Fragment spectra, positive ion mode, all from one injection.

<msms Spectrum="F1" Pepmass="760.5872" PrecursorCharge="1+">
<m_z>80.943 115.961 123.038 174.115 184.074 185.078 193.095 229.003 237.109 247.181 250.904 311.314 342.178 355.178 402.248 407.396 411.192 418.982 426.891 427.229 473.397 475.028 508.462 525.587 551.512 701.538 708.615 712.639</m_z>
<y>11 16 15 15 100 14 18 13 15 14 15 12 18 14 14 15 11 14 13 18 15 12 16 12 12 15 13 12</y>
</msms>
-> PC 34:1, C42H82NO8P, [M+H]+; phosphatidylcholine by its class-specific fragments. Eluted at 673 s.
Peaks:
411.192 C21H32O6P+

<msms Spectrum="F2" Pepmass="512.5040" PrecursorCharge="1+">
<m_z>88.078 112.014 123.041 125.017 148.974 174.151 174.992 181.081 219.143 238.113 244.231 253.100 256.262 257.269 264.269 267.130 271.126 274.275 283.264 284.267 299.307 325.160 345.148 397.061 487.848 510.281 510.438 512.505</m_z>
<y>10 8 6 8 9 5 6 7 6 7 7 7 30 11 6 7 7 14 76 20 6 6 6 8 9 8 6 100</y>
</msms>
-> Ion formula C32H66NO3+; adduct and structure open. Estimated probability 0.95. Eluted at 701 s.
Peaks:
256.262 C16H34NO+
264.269 C18H34N+
274.275 C16H36NO2+
283.264 C18H35O2+
512.505 C32H66NO3+ precursor

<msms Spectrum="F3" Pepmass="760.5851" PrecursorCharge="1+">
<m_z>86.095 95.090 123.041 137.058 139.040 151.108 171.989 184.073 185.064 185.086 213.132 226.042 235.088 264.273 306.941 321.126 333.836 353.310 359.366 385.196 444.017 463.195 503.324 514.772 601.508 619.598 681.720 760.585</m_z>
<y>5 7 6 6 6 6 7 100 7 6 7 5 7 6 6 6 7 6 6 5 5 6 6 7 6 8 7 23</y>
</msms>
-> phosphatidylcholine; PC 34:1; C42H82NO8P; [M+H]+. Eluted at 672 s.
Peaks:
184.073 C5H15NO4P+
359.366 C26H47+
760.585 C42H83NO8P+ precursor

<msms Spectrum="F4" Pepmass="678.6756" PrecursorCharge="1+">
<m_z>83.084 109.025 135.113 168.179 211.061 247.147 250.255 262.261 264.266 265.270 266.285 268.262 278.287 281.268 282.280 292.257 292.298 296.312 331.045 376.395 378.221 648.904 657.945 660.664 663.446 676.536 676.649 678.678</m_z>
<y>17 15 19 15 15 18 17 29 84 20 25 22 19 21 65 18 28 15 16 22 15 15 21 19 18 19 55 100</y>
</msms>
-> ceramide; Cer 44:1;O2; C44H87NO3; [M+H]+. Eluted at 732 s.
Peaks:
266.285 C18H36N+
268.262 C17H34NO+
282.280 C18H36NO+
292.298 C20H38N+
376.395 C26H50N+
660.664 C44H86NO2+ (H2O lost)
678.678 C44H88NO3+ precursor

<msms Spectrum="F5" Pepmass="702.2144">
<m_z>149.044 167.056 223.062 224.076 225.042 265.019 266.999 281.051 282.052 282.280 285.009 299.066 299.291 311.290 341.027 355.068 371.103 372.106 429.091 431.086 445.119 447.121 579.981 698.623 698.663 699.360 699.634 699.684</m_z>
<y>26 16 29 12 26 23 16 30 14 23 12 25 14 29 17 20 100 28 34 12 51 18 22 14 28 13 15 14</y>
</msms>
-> Unknown. Eluted at 709 s.

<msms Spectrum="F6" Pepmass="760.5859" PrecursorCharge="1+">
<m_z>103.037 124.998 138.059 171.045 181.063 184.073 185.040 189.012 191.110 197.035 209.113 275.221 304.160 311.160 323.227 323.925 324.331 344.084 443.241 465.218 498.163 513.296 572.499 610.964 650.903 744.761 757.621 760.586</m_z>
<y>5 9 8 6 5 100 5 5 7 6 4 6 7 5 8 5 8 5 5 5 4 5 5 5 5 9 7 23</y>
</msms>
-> phosphatidylcholine; PC 34:1; C42H82NO8P; [M+H]+. Sum composition; the individual chains are not resolved. Eluted at 694 s.
Peaks:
184.073 C5H15NO4P+
275.221 C15H31O4+
760.586 C42H83NO8P+ precursor

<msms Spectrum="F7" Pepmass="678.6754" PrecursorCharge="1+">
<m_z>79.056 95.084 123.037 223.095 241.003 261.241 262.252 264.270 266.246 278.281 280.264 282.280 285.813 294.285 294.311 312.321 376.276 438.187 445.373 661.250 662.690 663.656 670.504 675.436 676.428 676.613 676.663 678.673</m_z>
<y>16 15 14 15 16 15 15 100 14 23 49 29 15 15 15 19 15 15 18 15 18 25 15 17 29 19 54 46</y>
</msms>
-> Level 3: Cer 18:1;O2/26:0 | C44H87NO3 | [M+H]+. Double-bond positions are not determined. Eluted at 738 s.
Peaks:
262.252 C18H32N+
266.246 C17H32NO+
280.264 C18H34NO+
282.280 C18H36NO+
678.673 C44H88NO3+ precursor

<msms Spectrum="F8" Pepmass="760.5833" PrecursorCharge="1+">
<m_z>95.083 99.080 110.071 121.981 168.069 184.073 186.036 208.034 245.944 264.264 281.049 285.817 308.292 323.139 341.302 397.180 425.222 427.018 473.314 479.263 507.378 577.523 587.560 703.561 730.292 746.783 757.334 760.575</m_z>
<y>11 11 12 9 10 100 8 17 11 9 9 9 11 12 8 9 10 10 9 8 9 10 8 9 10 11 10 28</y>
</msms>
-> [M+H]+ of PC 34:1, C42H82NO8P (rule-based lipid annotation). Eluted at 674 s.
Peaks:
99.080 C6H11O+
184.073 C5H15NO4P+
587.560 C36H75O5+ (C6H8NO3P lost)
703.561 C40H80O7P+ (C2H3NO lost)

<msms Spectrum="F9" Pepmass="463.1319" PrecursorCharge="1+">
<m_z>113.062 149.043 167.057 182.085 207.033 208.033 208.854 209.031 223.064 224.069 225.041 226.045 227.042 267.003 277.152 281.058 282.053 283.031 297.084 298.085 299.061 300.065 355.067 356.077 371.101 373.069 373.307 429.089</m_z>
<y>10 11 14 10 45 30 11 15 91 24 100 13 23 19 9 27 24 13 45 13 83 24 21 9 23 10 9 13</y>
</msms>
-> Ion formula C23H22F3N2O3S+; adduct and structure open. Estimated probability 0.92. Eluted at 541 s.
Peaks:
209.031 C10H4F3N2+
281.058 C18H8F3+ (C5H14N2O3S lost)
282.053 C17H7F3N+ (C6H15NO3S lost)
355.067 C19H14FNO3S+•
373.069 C20H15F2O3S+ (C3H7FN2 lost)
429.089 C22H16F3N2O2S+ (CH6O lost)

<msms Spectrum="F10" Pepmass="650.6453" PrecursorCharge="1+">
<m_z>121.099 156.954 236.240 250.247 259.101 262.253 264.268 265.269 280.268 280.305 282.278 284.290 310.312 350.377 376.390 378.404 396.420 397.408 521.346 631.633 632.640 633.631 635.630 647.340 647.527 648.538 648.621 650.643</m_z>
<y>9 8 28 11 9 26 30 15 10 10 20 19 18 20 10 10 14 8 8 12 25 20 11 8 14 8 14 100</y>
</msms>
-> Fragments are those of a ceramide. Mass fits Cer 42:1;O2, C42H83NO3, as [M+H]+. Eluted at 722 s.
Peaks:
262.253 C18H32N+
264.268 C18H34N+
282.278 C18H36NO+
350.377 C24H48N+
396.420 C26H54NO+
650.643 C42H84NO3+ precursor

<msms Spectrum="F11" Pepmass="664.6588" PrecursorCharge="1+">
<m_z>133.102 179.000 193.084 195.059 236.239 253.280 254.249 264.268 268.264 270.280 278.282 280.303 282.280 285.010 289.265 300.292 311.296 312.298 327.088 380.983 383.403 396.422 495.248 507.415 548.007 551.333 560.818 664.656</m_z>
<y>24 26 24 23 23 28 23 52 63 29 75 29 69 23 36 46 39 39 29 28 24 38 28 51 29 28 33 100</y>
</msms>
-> Level 3: Cer 43:1;O2 | C43H85NO3 | [M+H]+. Eluted at 729 s.
Peaks:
133.102 C10H13+
264.268 C18H34N+
268.264 C17H34NO+
270.280 C17H36NO+
282.280 C18H36NO+
311.296 C20H39O2+
664.656 C43H86NO3+ precursor

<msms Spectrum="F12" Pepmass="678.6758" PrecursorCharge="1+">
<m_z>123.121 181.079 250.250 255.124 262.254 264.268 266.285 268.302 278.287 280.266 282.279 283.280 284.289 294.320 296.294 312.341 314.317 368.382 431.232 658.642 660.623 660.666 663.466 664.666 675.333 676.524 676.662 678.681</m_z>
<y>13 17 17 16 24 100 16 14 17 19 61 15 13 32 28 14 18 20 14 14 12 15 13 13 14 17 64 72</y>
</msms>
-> Head-group and chain ions give ceramide: Cer 18:1;O2/26:0, C44H87NO3, [M+H]+. Eluted at 757 s.
Peaks:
262.254 C18H32N+
264.268 C18H34N+
266.285 C18H36N+
282.279 C18H36NO+
296.294 C19H38NO+
660.666 C44H86NO2+ (H2O lost)
678.681 C44H88NO3+ precursor

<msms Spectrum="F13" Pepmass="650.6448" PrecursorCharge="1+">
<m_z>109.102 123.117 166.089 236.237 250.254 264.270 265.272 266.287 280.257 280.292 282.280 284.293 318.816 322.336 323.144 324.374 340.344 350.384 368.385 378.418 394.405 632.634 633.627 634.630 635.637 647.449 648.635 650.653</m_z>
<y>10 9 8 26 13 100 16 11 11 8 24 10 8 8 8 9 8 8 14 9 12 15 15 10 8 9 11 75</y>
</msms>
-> Head-group and chain ions give ceramide: Cer 18:1;O2/24:0, C42H83NO3, [M+H]+. Eluted at 725 s.
Peaks:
109.102 C8H13+
123.117 C9H15+
236.237 C16H30N+
282.280 C18H36NO+
284.293 C18H38NO+
394.405 C26H52NO+
632.634 C42H82NO2+ (H2O lost)

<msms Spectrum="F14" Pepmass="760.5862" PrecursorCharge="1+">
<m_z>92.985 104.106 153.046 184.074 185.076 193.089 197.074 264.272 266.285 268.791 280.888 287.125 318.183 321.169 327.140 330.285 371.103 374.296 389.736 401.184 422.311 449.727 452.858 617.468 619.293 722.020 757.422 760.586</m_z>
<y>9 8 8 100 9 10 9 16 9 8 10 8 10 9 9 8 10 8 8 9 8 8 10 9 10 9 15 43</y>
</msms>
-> [M+H]+ of PC 34:1, C42H82NO8P (rule-based lipid annotation). Eluted at 680 s.
Peaks:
104.106 C5H14NO+
184.074 C5H15NO4P+
266.285 C18H36N+
287.125 C10H24O7P+
318.183 C15H29NO4P+
321.169 C18H25O5+
760.586 C42H83NO8P+ precursor

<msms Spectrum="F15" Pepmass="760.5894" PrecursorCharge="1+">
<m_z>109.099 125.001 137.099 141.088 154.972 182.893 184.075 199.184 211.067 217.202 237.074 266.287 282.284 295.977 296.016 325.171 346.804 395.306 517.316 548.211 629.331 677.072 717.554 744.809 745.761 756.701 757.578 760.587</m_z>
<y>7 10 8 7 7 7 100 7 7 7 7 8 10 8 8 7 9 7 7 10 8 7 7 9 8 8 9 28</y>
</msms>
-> PC 34:1, C42H82NO8P, [M+H]+; phosphatidylcholine by its class-specific fragments. Eluted at 704 s.
Peaks:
184.075 C12H10NO+
760.587 C42H83NO8P+ precursor

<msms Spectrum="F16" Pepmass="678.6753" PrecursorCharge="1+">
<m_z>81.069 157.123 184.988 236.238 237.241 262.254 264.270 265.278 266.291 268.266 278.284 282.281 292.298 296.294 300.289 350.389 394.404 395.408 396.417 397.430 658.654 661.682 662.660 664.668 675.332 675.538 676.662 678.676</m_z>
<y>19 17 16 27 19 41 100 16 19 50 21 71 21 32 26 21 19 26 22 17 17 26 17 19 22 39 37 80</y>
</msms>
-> Fragments are those of a ceramide. Mass fits Cer 44:1;O2, C44H87NO3, as [M+H]+. Only the total of carbons and double bonds is known. Eluted at 761 s.
Peaks:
81.069 C6H9+
157.123 C9H17O2+
236.238 C16H30N+
262.254 C18H32N+
264.270 C18H34N+
278.284 C19H36N+
296.294 C19H38NO+
300.289 C18H38NO2+
394.404 C26H52NO+
678.676 C44H88NO3+ precursor

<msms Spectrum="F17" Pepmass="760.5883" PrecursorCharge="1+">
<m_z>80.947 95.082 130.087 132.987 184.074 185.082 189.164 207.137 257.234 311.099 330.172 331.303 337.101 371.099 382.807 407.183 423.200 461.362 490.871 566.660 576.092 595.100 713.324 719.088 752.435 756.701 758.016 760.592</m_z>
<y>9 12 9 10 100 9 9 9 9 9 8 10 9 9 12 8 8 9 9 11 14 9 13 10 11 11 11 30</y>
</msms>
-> [M+H]+ of PC 34:1, C42H82NO8P (rule-based lipid annotation). Eluted at 676 s.
Peaks:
130.087 C6H12NO2+
184.074 C5H15NO4P+
185.082 C9H13O4+
189.164 C14H21+
207.137 C13H19O2+
330.172 C19H24NO4+
760.592 C42H83NO8P+ precursor

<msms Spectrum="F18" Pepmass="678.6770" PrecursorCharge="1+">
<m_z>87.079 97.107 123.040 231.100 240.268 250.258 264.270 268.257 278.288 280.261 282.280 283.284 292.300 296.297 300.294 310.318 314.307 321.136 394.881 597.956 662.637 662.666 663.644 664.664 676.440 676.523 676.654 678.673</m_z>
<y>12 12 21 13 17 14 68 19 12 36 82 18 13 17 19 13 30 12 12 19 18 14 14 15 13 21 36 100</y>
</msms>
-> ceramide; Cer 18:1;O2/26:0; C44H87NO3; [M+H]+. Eluted at 751 s.
Peaks:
240.268 C16H34N+
282.280 C18H36NO+
292.300 C20H38N+
678.673 C44H88NO3+ precursor

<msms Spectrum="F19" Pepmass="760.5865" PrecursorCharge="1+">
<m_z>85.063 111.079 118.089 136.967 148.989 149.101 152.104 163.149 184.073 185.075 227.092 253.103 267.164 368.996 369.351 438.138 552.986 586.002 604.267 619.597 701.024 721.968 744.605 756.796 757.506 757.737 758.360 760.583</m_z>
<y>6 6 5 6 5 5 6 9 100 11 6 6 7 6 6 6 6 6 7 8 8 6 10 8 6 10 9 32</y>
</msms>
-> PC 34:1, C42H82NO8P, [M+H]+; phosphatidylcholine by its class-specific fragments. Eluted at 681 s.
Peaks:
184.073 C5H15NO4P+
227.092 C11H15O5+
369.351 C27H45+
760.583 C42H83NO8P+ precursor

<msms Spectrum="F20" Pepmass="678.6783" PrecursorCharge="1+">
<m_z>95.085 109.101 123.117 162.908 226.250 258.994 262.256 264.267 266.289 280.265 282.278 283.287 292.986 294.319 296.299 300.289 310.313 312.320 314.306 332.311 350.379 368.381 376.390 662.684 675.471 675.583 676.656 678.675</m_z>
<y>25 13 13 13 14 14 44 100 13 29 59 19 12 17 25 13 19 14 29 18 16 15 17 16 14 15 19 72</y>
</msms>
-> ceramide; Cer 18:1;O2/26:0; C44H87NO3; [M+H]+. Eluted at 736 s.
Peaks:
95.085 C7H11+
109.101 C8H13+
123.117 C9H15+
264.267 C18H34N+
282.278 C18H36NO+
300.289 C18H38NO2+
314.306 C19H40NO2+
350.379 C24H48N+
678.675 C44H88NO3+ precursor

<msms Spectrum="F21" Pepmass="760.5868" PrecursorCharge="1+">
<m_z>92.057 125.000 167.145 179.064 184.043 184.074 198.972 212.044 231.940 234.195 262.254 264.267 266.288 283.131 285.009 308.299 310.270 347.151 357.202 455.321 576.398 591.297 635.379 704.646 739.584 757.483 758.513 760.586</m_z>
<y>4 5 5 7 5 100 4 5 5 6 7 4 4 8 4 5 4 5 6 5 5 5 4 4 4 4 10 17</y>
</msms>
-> Fragments are those of a phosphatidylcholine. Mass fits PC 34:1, C42H82NO8P, as [M+H]+. Eluted at 682 s.
Peaks:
125.000 C2H6O4P+
184.074 C5H15NO4P+
262.254 C18H32N+
357.202 C15H34O7P+
760.586 C42H83NO8P+ precursor

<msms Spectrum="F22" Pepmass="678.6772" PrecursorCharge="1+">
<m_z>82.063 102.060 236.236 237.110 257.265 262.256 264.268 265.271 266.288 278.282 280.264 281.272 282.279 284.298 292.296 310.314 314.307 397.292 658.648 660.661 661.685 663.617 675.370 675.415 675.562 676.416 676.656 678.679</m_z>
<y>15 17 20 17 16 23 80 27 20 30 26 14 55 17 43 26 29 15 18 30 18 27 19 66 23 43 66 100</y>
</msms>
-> [M+H]+ of Cer 44:1;O2, C44H87NO3 (rule-based lipid annotation). Eluted at 740 s.
Peaks:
236.236 C16H30N+
264.268 C18H34N+
280.264 C18H34NO+
282.279 C18H36NO+
314.307 C19H40NO2+
660.661 C44H86NO2+ (H2O lost)
678.679 C44H88NO3+ precursor

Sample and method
Sample origin: Citrus sinensis
Acquired on: maXis 4G
Preparation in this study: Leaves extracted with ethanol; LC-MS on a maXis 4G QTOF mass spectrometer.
Method: maXis 4G LC-MS
Extract: ethanol
Material: leaf
Title: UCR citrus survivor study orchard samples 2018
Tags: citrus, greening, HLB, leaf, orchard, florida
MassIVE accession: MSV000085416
